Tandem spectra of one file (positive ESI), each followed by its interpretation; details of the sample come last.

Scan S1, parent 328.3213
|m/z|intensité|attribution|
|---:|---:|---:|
|56.9655|10||
|57.0706|13|C4H9+|
|58.0658|9|C3H8N+|
|60.0814|13|C3H10N+|
|70.0657|15|C4H8N+|
|72.0813|100|C4H10N+|
|90.0917|22|C4H12NO+|
|95.0857|8|C7H11+|
|108.0444|9||
|198.0915|9||
|282.0753|35||
|283.0787|21||
|283.2624|30|C18H35O2+ loss of C2H7N|
|284.0910|47||
|299.0735|13||
|300.0858|41||
|302.1020|9||
|328.3200|59|C20H42NO2+ precursor|
ID: Ion formula C20H42NO2+; adduct and structure open. Confidence 0.98. Retention 35 s.
Ranked candidates for C20H41NO2 [M+H]+: 4-aminobutyl hexadecanoate, CCCCCCCCCCCCCCCC(=O)OCCCCN (0.09); 2-(dimethylamino)ethyl hexadecanoate, CCCCCCCCCCCCCCCC(=O)OCCN(C)C (0.05); not listed (0.86)

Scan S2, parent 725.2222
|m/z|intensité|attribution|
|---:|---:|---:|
|56.0501|12|C3H6N+|
|60.0449|6|C2H6NO+|
|70.0657|100|C4H8N+|
|72.0813|21|C4H10N+|
|74.0605|6|C3H8NO+|
|83.0608|9|C4H7N2+|
|84.0448|30|C4H6NO+|
|84.0811|63|C5H10N+|
|86.0968|35|C5H12N+|
|93.0449|5|C5H5N2+|
|101.0713|5|C4H9N2O+|
|102.0551|9|C4H8NO2+|
|110.0714|41||
|120.0808|9|C8H10N+|
|129.1021|30|C6H13N2O+|
|136.0757|6|C8H10NO+|
|356.0934|5|C22H14NO4+|
|374.1044|34|C22H16NO5+|
ID: Ion C26H42N2NaO20+, likely [2M+Na]+ of C13H21NO10; structure open. This ion alone may not settle the call. Confidence 0.91. Retention 20 s.

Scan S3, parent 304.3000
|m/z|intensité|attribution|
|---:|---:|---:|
|56.9654|19||
|57.0706|16|C4H9+|
|58.0658|30|C3H8N+|
|67.0548|12|C5H7+|
|69.0704|9|C5H9+|
|71.0861|9|C5H11+|
|81.0703|12|C6H9+|
|84.9601|18||
|88.0396|17||
|91.0545|100|C7H7+|
|95.0858|10|C7H11+|
|113.0598|21||
|136.9310|16||
|154.9414|15||
|212.2368|19|C14H30N+ loss of C7H8|
|238.8775|15||
|256.8871|10||
|304.2989|100|C21H38N+ precursor|
ID: Ion formula C21H38N+; adduct and structure open. Confidence 0.99. Retention 175 s.

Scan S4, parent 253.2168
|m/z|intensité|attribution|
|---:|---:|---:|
|55.0549|50|C4H7+|
|56.9654|65||
|57.0705|100|C4H9+|
|67.0548|53|C5H7+|
|69.0704|64|C5H9+|
|71.0861|49|C5H11+|
|72.9376|37||
|73.0653|35|C4H9O+|
|81.0703|71|C6H9+|
|83.0859|40|C6H11+|
|85.1016|24|C6H13+|
|93.0701|24|C7H9+|
|95.0858|75|C7H11+|
|97.1015|24|C7H13+|
|109.1013|43|C8H13+|
|113.9638|65||
|164.9841|28||
|188.0002|55||
ID: Ion formula C16H29O2+; adduct and structure open. Class: Fatty Acyls. Confidence 1.00. Retention 181 s.

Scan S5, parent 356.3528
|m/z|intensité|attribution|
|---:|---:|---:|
|55.0549|4||
|56.9654|5||
|57.0705|8|C4H9+|
|64.9778|4||
|67.0547|4||
|69.0703|4||
|70.0658|6|C4H8N+|
|71.0860|4|C5H11+|
|72.0813|100|C4H10N+|
|73.0847|7||
|83.0859|4||
|84.9602|6||
|90.0917|23|C4H12NO+|
|95.0858|5|C7H11+|
|310.2812|4||
|311.2938|25|C20H39O2+ loss of C2H7N|
|312.2988|5||
|356.3513|56|C22H46NO2+ precursor|
ID: Ion C22H46NO2+, likely [M+H]+ of C22H45NO2; structure open. Class: Fatty Acyls. Confidence 0.96. Retention 76 s.
Ranked candidates for C22H45NO2 [M+H]+: 2-(dimethylamino)ethyl octadecanoate, CCCCCCCCCCCCCCCCCC(=O)OCCN(C)C (0.18); 1-(dimethylamino)ethyl octadecanoate, CCCCCCCCCCCCCCCCCC(=O)OC(C)N(C)C (0.04); not listed (0.78)

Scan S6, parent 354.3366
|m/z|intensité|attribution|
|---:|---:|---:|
|55.0550|8|C4H7+|
|56.9654|14||
|57.0706|7|C4H9+|
|69.0705|7|C5H9+|
|70.0657|12|C4H8N+|
|72.0813|100|C4H10N+|
|81.0704|6|C6H9+|
|84.0813|6|C5H10N+|
|84.9601|52||
|90.0917|25|C4H12NO+|
|98.9755|6||
|158.9274|6||
|174.8998|14||
|192.9108|7||
|232.9269|5||
|309.2781|12|C20H37O2+ loss of C2H7N|
|311.2936|14|C20H39O2+ loss of C2H5N|
|354.3356|34|C22H44NO2+ precursor|
ID: Ion C22H44NO2+, likely [M+H]+ of C22H43NO2; structure open. Confidence 0.94. Retention 134 s.

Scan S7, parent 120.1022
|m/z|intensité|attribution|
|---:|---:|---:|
|58.0657|9|C3H8N+ loss of C2H6O2|
|59.0735|5||
|60.0814|3||
|65.0391|2||
|72.0812|8|C4H10N+ loss of CH4O2|
|73.0289|4||
|79.0545|2||
|91.0545|8||
|92.0498|5||
|93.0700|3||
|94.0653|7||
|102.0915|100|C5H12NO+ loss of H2O|
|103.0543|4||
|103.0948|5||
|105.0702|2||
|118.0862|6||
|120.1018|98|C5H14NO2+ precursor|
ID: Ion formula C5H14NO2+; adduct and structure open. Confidence 1.00. Retention 26 s.
Ranked candidates for C5H13NO2 [M+H]+: 1-hydroxy-2-(trimethylazaniumyl)ethanolate, C[N+](C)(C)CC([O-])O (0.47); not listed (0.53)

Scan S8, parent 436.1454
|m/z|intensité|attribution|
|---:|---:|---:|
|60.0451|38|C2H6NO+|
|70.0657|58|C4H8N+|
|84.0448|39|C4H6NO+|
|84.0811|43|C5H10N+|
|86.0968|42|C5H12N+|
|98.9755|38||
|140.0016|45||
|150.0550|53|C8H8NO2+|
|151.0389|39|C8H7O3+|
|178.0500|53|C9H8NO3+|
|179.0337|67|C9H7O4+|
|196.0601|64|C9H10NO4+|
|232.0100|70|C7H6NO8+|
|274.0199|49|C9H8NO9+|
|298.0913|43|C13H16NO7+|
|316.1020|40|C13H18NO8+|
|358.1123|100|C15H20NO9+ loss of C2H6O3|
|418.1326|40||
ID: Ion formula probably C17H26NO12+. Confidence 0.74. Retention 20 s.

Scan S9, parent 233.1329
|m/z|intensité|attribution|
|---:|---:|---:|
|56.9655|11||
|57.0705|12|C4H9+|
|84.9601|9||
|91.0546|68|C7H7+|
|105.0701|31|C8H9+|
|117.0700|24|C9H9+|
|155.0853|9|C12H11+ loss of C6H6|
|168.9250|15||
|186.9354|9||
|191.0851|21|C15H11+ loss of C3H6|
|191.9411|11||
|193.9292|10||
|203.0851|11|C16H11+ loss of C2H6|
|204.0925|11||
|205.1006|15|C16H13+ loss of C2H4|
|209.9513|14||
|218.1086|23|C17H14+•|
|233.1321|100|C18H17+ precursor|
ID: Ion formula C18H17+; adduct and structure open. Confidence 1.00. Retention 66 s.
Ranked candidates: C=CC=C1c2ccccc2CCc2ccccc21 as [M+H]+ (0.11); OCCC=C1c2ccccc2CCc2ccccc21 as [M+H-H2O]+ (0.03); not listed (0.86)

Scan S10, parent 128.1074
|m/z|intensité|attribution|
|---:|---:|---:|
|55.0549|10|C4H7+ loss of C3H7NO|
|56.0502|7|C3H6N+ loss of C4H8O|
|57.0454|16||
|57.0706|14|C4H9+ loss of C3H5NO|
|58.0658|8|C3H8N+ loss of C4H6O|
|67.0548|14|C5H7+ loss of C2H7NO|
|70.0657|12|C4H8N+ loss of C3H6O|
|71.0497|11|C4H7O+ loss of C3H7N|
|74.0242|39||
|81.0704|11|C6H9+ loss of CH5NO|
|82.0656|30|C5H8N+ loss of C2H6O|
|84.0448|100|C4H6NO+ loss of C3H8|
|84.0812|41|C5H10N+ loss of C2H4O|
|85.0652|20|C5H9O+ loss of C2H5N|
|86.0604|19|C4H8NO+ loss of C3H6|
|100.0760|8|C5H10NO+ loss of C2H4|
|112.0758|13|C6H10NO+ loss of CH4|
|128.1070|57|C7H14NO+ precursor|
ID: Ion formula C7H14NO+; adduct and structure open. May be an in-source fragment. Confidence 0.98. Retention 107 s.

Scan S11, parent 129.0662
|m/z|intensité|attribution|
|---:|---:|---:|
|55.0549|7|C4H7+ loss of CH2N2O2|
|56.0501|8|C3H6N+ loss of C2H3NO2|
|57.0454|13|C2H5N2+ loss of C3H4O2|
|57.0705|11|C4H9+ loss of CN2O2|
|58.0657|6|C3H8N+ loss of C2HNO2|
|67.0548|14||
|70.0656|13|C4H8N+ loss of CHNO2|
|71.0497|7|C4H7O+ loss of CH2N2O|
|74.0242|42|C2H4NO2+ loss of C3H5N|
|82.0655|21||
|84.0448|100|C4H6NO+ loss of CH3NO|
|84.0812|42||
|85.0652|26||
|86.0604|19|C4H8NO+ loss of HNCO|
|100.0760|7||
|102.0916|11||
|112.0758|19||
|129.0653|7|C5H9N2O2+ precursor|
ID: Ion formula C5H9N2O2+; adduct and structure open. Confidence 1.00. Retention 95 s.
Ranked candidates for C5H10N2O3 [M+H-H2O]+: Glutamine, NC(=O)CCC(N)C(=O)O (0.18); CC(=O)NCC(N)C(=O)O (0.03); not listed (0.79)

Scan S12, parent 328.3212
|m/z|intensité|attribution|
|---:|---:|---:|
|56.9655|2||
|57.0705|11|C4H9+|
|64.9779|2||
|67.0549|2||
|69.0703|3||
|70.0656|5|C4H8N+|
|71.0861|5|C5H11+|
|72.0813|100|C4H10N+|
|73.0846|5||
|81.0703|4||
|83.0859|3||
|85.1016|3||
|90.0916|24|C4H12NO+|
|95.0856|4||
|98.9845|3||
|283.2624|32|C18H35O2+ loss of C2H7N|
|284.2653|8||
|328.3199|68|C20H42NO2+ precursor|
ID: Ion C20H42NO2+, likely [M+H]+ of C20H41NO2; structure open. Class: Fatty Acyls. Confidence 0.96. Retention 100 s.
Ranked candidates for C20H41NO2 [M+H]+: 2-(dimethylamino)ethyl hexadecanoate, CCCCCCCCCCCCCCCC(=O)OCCN(C)C (0.16); 1-(dimethylamino)ethyl hexadecanoate, CCCCCCCCCCCCCCCC(=O)OC(C)N(C)C (0.09); not listed (0.75)

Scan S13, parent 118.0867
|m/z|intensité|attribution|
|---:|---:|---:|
|55.0549|8|C4H7+ loss of CH5NO2|
|56.9654|8||
|58.0658|20|C3H8N+ loss of C2H4O2|
|60.0450|8|C2H6NO+ loss of C3H6O|
|70.0656|15|C4H8N+ loss of CH4O2|
|71.0497|8|C4H7O+ loss of CH5NO|
|72.0813|100|C4H10N+ loss of CH2O2|
|73.0289|18|C3H5O2+ loss of C2H7N|
|74.0241|12|C2H4NO2+ loss of C3H8|
|74.0605|8|C3H8NO+ loss of C2H4O|
|76.9334|54||
|88.0760|11|C4H10NO+ loss of CH2O|
|91.0545|41||
|94.9438|14||
|100.0759|12|C5H10NO+ loss of H2O|
|116.0706|10||
|116.1071|17||
|118.0862|13|C5H12NO2+ precursor|
ID: Ion formula C5H12NO2+; adduct and structure open. Confidence 0.98. Retention 93 s.

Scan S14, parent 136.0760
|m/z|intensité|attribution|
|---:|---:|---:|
|67.0548|16|C5H7+ loss of C3H3NO|
|79.0546|18|C6H7+ loss of C2H3NO|
|81.0703|16|C6H9+ loss of C2HNO|
|91.0545|100|C7H7+ loss of CH3NO|
|92.0578|8||
|93.0702|18|C7H9+ loss of HNCO|
|94.0290|9|C5H4NO+ loss of C3H6|
|94.0654|10|C6H8N+ loss of C2H2O|
|95.0606|23||
|95.0857|10||
|96.0446|7|C5H6NO+ loss of C3H4|
|109.0761|9||
|110.0602|17|C6H8NO+ loss of C2H2|
|118.0651|18|C8H8N+ loss of H2O|
|119.0353|10||
|120.0445|7|C7H6NO+ loss of CH4|
|134.0709|11||
|136.0752|37|C8H10NO+ precursor|
ID: Ion formula C8H10NO+; adduct and structure open. Confidence 0.98. Retention 117 s.

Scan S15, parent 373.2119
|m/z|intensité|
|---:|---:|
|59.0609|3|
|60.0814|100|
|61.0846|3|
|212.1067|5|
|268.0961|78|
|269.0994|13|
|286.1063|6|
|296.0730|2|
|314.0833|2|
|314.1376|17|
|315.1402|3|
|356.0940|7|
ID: Unknown. Retention 56 s.

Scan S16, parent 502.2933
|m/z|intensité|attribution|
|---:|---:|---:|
|55.0548|26|C4H7+|
|67.0549|42|C5H7+|
|69.0704|20|C5H9+|
|72.0812|19|C4H10N+|
|79.0548|35|C6H7+|
|81.0704|38|C6H9+|
|84.0813|43|C5H10N+|
|86.0968|41||
|91.0544|33|C7H7+|
|93.0703|29|C7H9+|
|95.0858|39|C7H11+|
|105.0703|17|C8H9+|
|120.9661|22||
|129.1024|29||
|198.9736|19||
|361.2723|100||
|362.2763|19||
|459.2466|21||
ID: Fragments are those of a lysophosphatidylethanolamine. Mass fits LPE 20:4, C25H44NO7P, as [M+H]+. The chain is known only by its carbons and double bonds. Retention 41 s.

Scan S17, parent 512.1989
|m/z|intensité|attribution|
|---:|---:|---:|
|70.0657|18|C4H8N+|
|72.0812|6|C4H10N+|
|75.0445|20|C3H7O2+|
|84.0448|20|C4H6NO+|
|84.0812|24|C5H10N+|
|85.0288|6|C4H5O2+|
|86.0968|10|C5H12N+|
|96.0447|14|C5H6NO+|
|98.0604|6|C5H8NO+|
|126.0549|16|C6H8NO2+|
|129.1022|10||
|138.0548|100|C7H8NO2+|
|139.0583|7||
|144.0653|11|C6H10NO3+|
|168.0653|29|C8H10NO3+|
|186.0759|17|C8H12NO4+|
|204.0864|36|C8H14NO5+|
|366.1384|9|C14H24NO10+|
ID: Ion formula C20H34NO14+; adduct and structure open. Confidence 0.95. Retention 59 s.

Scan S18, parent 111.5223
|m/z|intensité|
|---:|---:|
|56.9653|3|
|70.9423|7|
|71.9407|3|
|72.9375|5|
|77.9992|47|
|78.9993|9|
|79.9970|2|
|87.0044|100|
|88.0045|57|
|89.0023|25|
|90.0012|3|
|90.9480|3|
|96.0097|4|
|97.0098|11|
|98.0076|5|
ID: No annotation. Retention 133 s.

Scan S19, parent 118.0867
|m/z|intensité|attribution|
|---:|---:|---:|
|55.0549|8|C4H7+ loss of CH5NO2|
|57.0342|8|C3H5O+ loss of C2H7NO|
|58.0658|17|C3H8N+ loss of C2H4O2|
|60.0450|8|C2H6NO+ loss of C3H6O|
|70.0657|16|C4H8N+ loss of CH4O2|
|72.0449|7|C3H6NO+ loss of C2H6O|
|72.0813|100|C4H10N+ loss of CH2O2|
|73.0289|14|C3H5O2+ loss of C2H7N|
|74.0242|15|C2H4NO2+ loss of C3H8|
|74.0605|9|C3H8NO+ loss of C2H4O|
|76.9335|58||
|88.0760|12|C4H10NO+ loss of CH2O|
|91.0546|48||
|94.9438|16||
|100.0760|14|C5H10NO+ loss of H2O|
|116.0707|12||
|116.1071|17||
|118.0863|13|C5H12NO2+ precursor|
ID: Ion formula C5H12NO2+; adduct and structure open. Confidence 0.96. Retention 114 s.

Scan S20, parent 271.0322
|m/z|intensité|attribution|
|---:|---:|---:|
|65.0391|8|C5H5+|
|68.0500|8||
|92.0498|43|C6H6N+|
|93.0529|3||
|108.0445|66|C6H6NO+|
|109.0475|4||
|110.0603|4|C6H8NO+|
|116.0278|6|C3H6N3S+|
|156.0111|100|C6H6NO2S+|
|157.0147|8||
|271.0310|21|C9H11N4O2S2+ precursor|
ID: Level 2: sulfamethizole | C9H10N4O2S2 | [M+H]+ | Cc1nnc(NS(=O)(=O)c2ccc(N)cc2)s1. Class: Benzene and substituted derivatives. Retention 35 s.

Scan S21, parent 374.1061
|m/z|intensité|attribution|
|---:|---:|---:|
|60.0813|10|C3H10N+|
|64.9780|18||
|67.0547|3|C5H7+|
|72.0813|22|C4H10N+|
|90.9769|3||
|95.0859|3||
|132.9868|3||
|143.0314|4|C4H8NaO4+|
|175.0347|3||
|176.0318|3|C7H7NNaO3+|
|252.0837|7|C10H15NNaO5+|
|253.0669|4||
|268.0983|4||
|296.0737|30|C11H15NNaO7+ loss of C2H6O3|
|314.0836|16||
|356.0946|64|C13H19NNaO9+ loss of H2O|
|357.0999|8||
|374.1047|100|C13H21NNaO10+ precursor|
ID: Ion C13H21NNaO10+, likely [M+Na]+ of C13H21NO10; structure open. Confidence 0.90. Retention 85 s.
Ranked candidates for C13H21NO10 [M+Na]+: N-Acetyl-9-O-acetylneuraminic acid, CC(=O)NC1C(O)CC(O)(C(=O)O)OC1C(O)C(O)COC(C)=O (0.21); CC(=O)NC1C(OC(C)=O)CC(O)(C(=O)O)OC1C(O)C(O)CO (0.18); 7-O-Acetyl-N-acetylneuraminic acid, CC(=O)NC1C(O)CC(O)(C(=O)O)OC1C(OC(C)=O)C(O)CO (0.11); CC(=O)N(C(C)=O)C1C(O)CC(O)(C(=O)O)OC1C(O)C(O)CO (0.04); not listed (0.46)

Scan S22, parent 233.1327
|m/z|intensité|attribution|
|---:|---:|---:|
|91.0545|68|C7H7+|
|92.0578|5||
|105.0701|34|C8H9+|
|115.0543|3|C9H7+|
|117.0699|24|C9H9+|
|129.0698|4|C10H9+|
|141.0698|3|C11H9+ loss of C7H8|
|155.0853|11|C12H11+ loss of C6H6|
|178.0774|7|C14H10+•|
|191.0852|22|C15H11+ loss of C3H6|
|192.0906|5||
|203.0852|12|C16H11+ loss of C2H6|
|204.0927|12||
|205.1007|16|C16H13+ loss of C2H4|
|217.1006|4|C17H13+ loss of CH4|
|218.1085|25|C17H14+•|
|219.1120|4||
|233.1319|100|C18H17+ precursor|
ID: Ion formula C18H17+; adduct and structure open. Confidence 1.00. Retention 43 s.

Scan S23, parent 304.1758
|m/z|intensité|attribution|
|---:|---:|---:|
|56.9654|15||
|57.9354|4||
|64.9781|20||
|69.0340|9|C4H5O+|
|69.0703|3||
|72.0813|3||
|81.0703|4|C6H9+|
|84.9601|19||
|90.9768|17||
|113.0598|100|C6H9O2+|
|114.0633|3||
|116.9848|3||
|131.0012|4||
|168.9365|3||
|238.8765|7||
|240.8748|3||
|256.8874|7||
|258.8840|4||
ID: Ion C14H26NO6+, likely [M+NH4]+ of C14H22O6; structure open. Confidence 0.94. Retention 85 s.
Ranked candidates for C14H22O6 [M+NH4]+: C=C(C)C(=O)OCCOCCOCCOC(=O)C(=C)C (0.47); not listed (0.53)

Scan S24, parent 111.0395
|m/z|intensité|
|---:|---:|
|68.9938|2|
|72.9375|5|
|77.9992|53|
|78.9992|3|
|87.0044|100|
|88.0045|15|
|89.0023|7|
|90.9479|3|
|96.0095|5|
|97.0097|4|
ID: No annotation. Retention 155 s.

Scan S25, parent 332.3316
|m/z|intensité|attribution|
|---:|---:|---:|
|55.0549|13|C4H7+|
|56.9654|24||
|57.0705|21|C4H9+|
|58.0658|37|C3H8N+|
|67.0548|17|C5H7+|
|69.0703|15|C5H9+|
|71.0860|13|C5H11+|
|81.0703|19|C6H9+|
|84.9601|26||
|91.0545|100|C7H7+|
|95.0858|17|C7H11+|
|136.9308|12||
|208.8829|10||
|226.8752|10||
|240.2678|18||
|266.8727|22||
|267.8710|12||
|332.3303|90|C23H42N+ precursor|
ID: Ion formula C23H42N+; adduct and structure open. Confidence 0.97. Retention 172 s.
Ranked candidates for C23H42N [M]+: Benzyl-dimethyl-tetradecylammonium, CCCCCCCCCCCCCC[N+](C)(C)Cc1ccccc1 (0.26); not listed (0.74)

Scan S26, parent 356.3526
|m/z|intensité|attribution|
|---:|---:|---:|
|57.0706|11|C4H9+|
|64.9778|4||
|67.0548|5|C5H7+|
|69.0705|5|C5H9+|
|70.0657|5|C4H8N+|
|71.0860|5|C5H11+|
|72.0813|100|C4H10N+|
|73.0845|6||
|81.0703|4|C6H9+|
|83.0860|3||
|90.0917|24|C4H12NO+|
|95.0859|6|C7H11+|
|132.9871|4||
|310.2808|4||
|311.2930|23||
|312.2968|4||
|356.3511|60|C22H46NO2+ precursor|
ID: Ion C22H46NO2+, likely [M+H]+ of C22H45NO2; structure open. Class: Fatty Acyls. Confidence 0.96. Retention 98 s.
Ranked candidates for C22H45NO2 [M+H]+: 2-(dimethylamino)ethyl octadecanoate, CCCCCCCCCCCCCCCCCC(=O)OCCN(C)C (0.18); 1-(dimethylamino)ethyl octadecanoate, CCCCCCCCCCCCCCCCCC(=O)OC(C)N(C)C (0.04); not listed (0.78)

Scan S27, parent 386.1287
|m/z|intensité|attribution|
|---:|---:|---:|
|70.0657|3||
|74.0970|6|C4H12N+|
|92.0498|5|C6H6N+|
|106.0653|14|C7H8N+|
|108.0445|13|C6H6NO+|
|156.0111|8|C6H6NO2S+|
|157.0480|7||
|202.0966|3||
|214.0837|6||
|215.0921|6||
|229.1079|78|C12H13N4O+|
|230.1144|22||
|231.1234|24|C12H15N4O+|
|232.1269|3||
|268.0963|4|C16H14NO3+|
|293.0690|3||
|320.1493|3||
|386.1272|100|C18H20N5O3S+ precursor|
ID: Ion C18H20N5O3S+, likely [M+H]+ of C18H19N5O3S; structure open. Confidence 0.98. Retention 43 s.
Ranked candidates for C18H19N5O3S [M+H]+: COc1cc(NS(=O)(=O)c2ccc(N)cc2)nc(N(C)c2ccccc2)n1 (in silico) (0.10); not listed (0.90)

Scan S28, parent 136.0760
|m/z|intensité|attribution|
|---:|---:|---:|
|67.0548|16|C5H7+ loss of C3H3NO|
|79.0547|20|C6H7+ loss of C2H3NO|
|81.0703|19|C6H9+ loss of C2HNO|
|91.0545|100|C7H7+ loss of CH3NO|
|92.0577|8||
|93.0701|21|C7H9+ loss of HNCO|
|94.0290|10|C5H4NO+ loss of C3H6|
|94.0655|10|C6H8N+ loss of C2H2O|
|95.0606|32||
|95.0856|10||
|96.0446|8|C5H6NO+ loss of C3H4|
|109.0649|8|C7H9O+ loss of HCN|
|109.0761|12||
|110.0602|20|C6H8NO+ loss of C2H2|
|118.0652|19|C8H8N+ loss of H2O|
|119.0353|10||
|134.0712|13||
|136.0754|44|C8H10NO+ precursor|
ID: Ion formula C8H10NO+; adduct and structure open. Confidence 0.95. Retention 95 s.

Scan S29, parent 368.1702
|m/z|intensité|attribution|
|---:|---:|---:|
|99.0081|20|C4H3O3+|
|113.0234|70|C5H5O3+|
|127.0389|22|C6H7O3+|
|131.0339|45|C5H7O4+|
|136.0755|14|C8H10NO+|
|145.0493|37|C6H9O4+|
|159.0650|100|C7H11O4+|
|164.1069|66|C10H14NO+|
|244.0966|14||
|272.0909|28|C15H14NO4+ loss of C3H12O3|
|304.1173|24|C16H18NO5+ loss of C2H8O2|
|318.1327|20|C17H20NO5+ loss of CH6O2|
|323.1113|32||
|344.9993|16||
|350.0993|15||
|350.1591|96|C18H24NO6+ loss of H2O|
|351.1627|21||
|368.1688|40|C18H26NO7+ precursor|
ID: Ion formula probably C18H26NO7+. Confidence 0.87. Retention 31 s.

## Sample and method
Acquired on: Q Exactive Plus
Run type: standard
Method: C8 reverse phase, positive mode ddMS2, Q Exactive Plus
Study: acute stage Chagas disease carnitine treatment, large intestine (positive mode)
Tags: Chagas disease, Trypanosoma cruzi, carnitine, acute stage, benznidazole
